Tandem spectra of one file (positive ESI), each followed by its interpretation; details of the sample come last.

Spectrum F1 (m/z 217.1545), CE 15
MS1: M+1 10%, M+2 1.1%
112.0759(30) (C6H10NO+); 115.0870(25) (C5H11N2O+); 116.0697(55) (C5H10NO2+); 130.0852(38) (C6H12NO2+ (loss of C4H9NO)); 130.1245(66); 157.0970(33) (C7H13N2O2+ (loss of C3H8O)); 158.0816(100) (C7H12NO3+ (loss of C3H9N)); 158.0929(36); 175.1444(43) (C8H19N2O2+ (loss of C2H2O)); 217.1549(85) (precursor)
Assignment: Likely formula C10H20N2O3 ([M+H]+, ion C10H21N2O3+). Likely class: Carboxylic acids and derivatives. Estimated probability 0.91. tR 0.8 min.
Candidates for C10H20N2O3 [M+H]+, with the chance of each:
CC(=O)NC(CCCNC(C)C)C(=O)O (in silico): 0.21
other: 0.79

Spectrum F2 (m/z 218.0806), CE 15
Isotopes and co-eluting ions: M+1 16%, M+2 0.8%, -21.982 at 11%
118.9191(5); 130.0658(9) (C9H8N+ (loss of C3H4O3)); 131.0723(8); 136.9297(14); 144.0798(28) (C10H10N+ (loss of C2H2O3)); 146.0985(6); 148.0620(9); 174.0918(36) (C11H12NO+ (loss of CO2)); 202.1071(6); 218.0811(100) (precursor)
Assignment: Ion formula C12H12NO3+; adduct and structure open. Estimated probability 0.94. tR 1.3 min.

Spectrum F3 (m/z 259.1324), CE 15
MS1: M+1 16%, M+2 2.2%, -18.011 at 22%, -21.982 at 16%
145.0649(51) (C10H9O+); 156.0920(63); 165.0904(55) (C10H13O2+ (loss of C6H6O)); 173.0964(64) (C12H13O+ (loss of C4H6O2)); 175.1100(51); 189.0910(60) (C12H13O2+ (loss of C4H6O)); 202.0983(100); 203.1068(76) (C13H15O2+ (loss of C3H4O)); 213.1268(52) (C15H17O+ (loss of CH2O2)); 241.1221(66) (C16H17O2+ (loss of H2O))
Assignment: Ion formula C16H19O3+; adduct and structure open. Estimated probability 0.96. tR 7.6 min.

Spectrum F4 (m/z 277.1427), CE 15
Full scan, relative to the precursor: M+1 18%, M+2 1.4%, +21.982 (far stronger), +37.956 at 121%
165.0921(51) (C10H13O2+); 171.1177(73) (C13H15+); 188.0847(75); 189.0906(72) (C12H13O2+ (loss of C4H8O2)); 201.0462(65); 203.1417(58) (C14H19O+ (loss of C2H2O3)); 213.1294(50) (C15H17O+ (loss of CH2O2 + H2O)); 215.1070(52) (C14H15O2+ (loss of C2H6O2)); 217.1210(51) (C14H17O2+ (loss of C2H4O2)); 231.1395(100) (C15H19O2+ (loss of CH2O2))
Assignment: Ion formula C16H21O4+; adduct and structure open. Estimated probability 0.99. tR 7.6 min.

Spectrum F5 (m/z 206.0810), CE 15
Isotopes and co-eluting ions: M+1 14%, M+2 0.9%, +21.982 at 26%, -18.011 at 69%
107.0745(24); 115.0551(14) (C9H7+ (loss of C2H5NO3)); 117.0571(19); 120.9555(14); 130.0655(100) (C9H8N+ (loss of C2H4O3)); 132.0811(19) (C9H10N+ (loss of C2H2O3)); 132.9054(16); 143.0425(19); 146.0590(23) (C9H8NO+ (loss of C2H4O2)); 147.0635(23)
Assignment: Ion formula C11H12NO3+; adduct and structure open. Likely class: Indoles and derivatives. Estimated probability 0.98. tR 3.3 min.
Candidates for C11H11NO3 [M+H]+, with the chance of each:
Indolelactic acid, O=C(O)C(O)Cc1c[nH]c2ccccc12: 0.34
other: 0.66

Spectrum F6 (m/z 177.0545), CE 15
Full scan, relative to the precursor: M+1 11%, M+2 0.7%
104.0582(17); 106.0404(20); 106.0435(22); 115.0546(19) (C9H7+ (loss of CH2O3)); 117.0335(100) (C8H5O+ (loss of C2H4O2)); 122.0711(12); 134.0362(66); 137.0609(38); 141.0696(12); 149.0601(59) (C9H9O2+ (loss of CO))
Assignment: Ion formula C10H9O3+; adduct and structure open. Estimated probability 0.98. tR 2.3 min.

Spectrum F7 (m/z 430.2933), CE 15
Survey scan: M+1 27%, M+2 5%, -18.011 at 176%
100.9546(38); 145.1010(34) (C11H13+); 169.1013(37) (C13H13+); 199.1496(39) (C15H19+); 209.1334(55) (C16H17+); 319.2367(35); 319.2433(75) (C24H31+); 337.2482(60); 337.2542(34) (C24H33O+ (loss of C2H7NO3)); 412.2837(100) (C26H38NO3+ (loss of H2O))
Assignment: Ion formula C26H40NO4+; adduct and structure open. Estimated probability 0.90. tR 6.4 min.

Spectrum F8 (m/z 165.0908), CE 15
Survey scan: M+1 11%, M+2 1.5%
107.0497(58) (C7H7O+ (loss of C3H6O)); 119.0484(25) (C8H7O+ (loss of C2H6O)); 119.0863(52) (C9H11+ (loss of CH2O2)); 121.0650(26) (C8H9O+ (loss of C2H4O)); 122.0723(33); 122.0764(25); 137.0967(100) (C9H13O+ (loss of CO)); 142.1808(24); 152.0615(30); 154.0786(32)
Assignment: Ion formula C10H13O2+; adduct and structure open. Estimated probability 1.00. tR 3.4 min.
Candidates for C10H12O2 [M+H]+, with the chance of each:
Duroquinone, CC1=C(C)C(=O)C(C)=C(C)C1=O: 0.32
(2,3,5-trimethylphenyl) formate, Cc1cc(C)c(C)c(OC=O)c1: 0.03
other: 0.65

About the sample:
MS platform: Waters SYNAPT G2-S
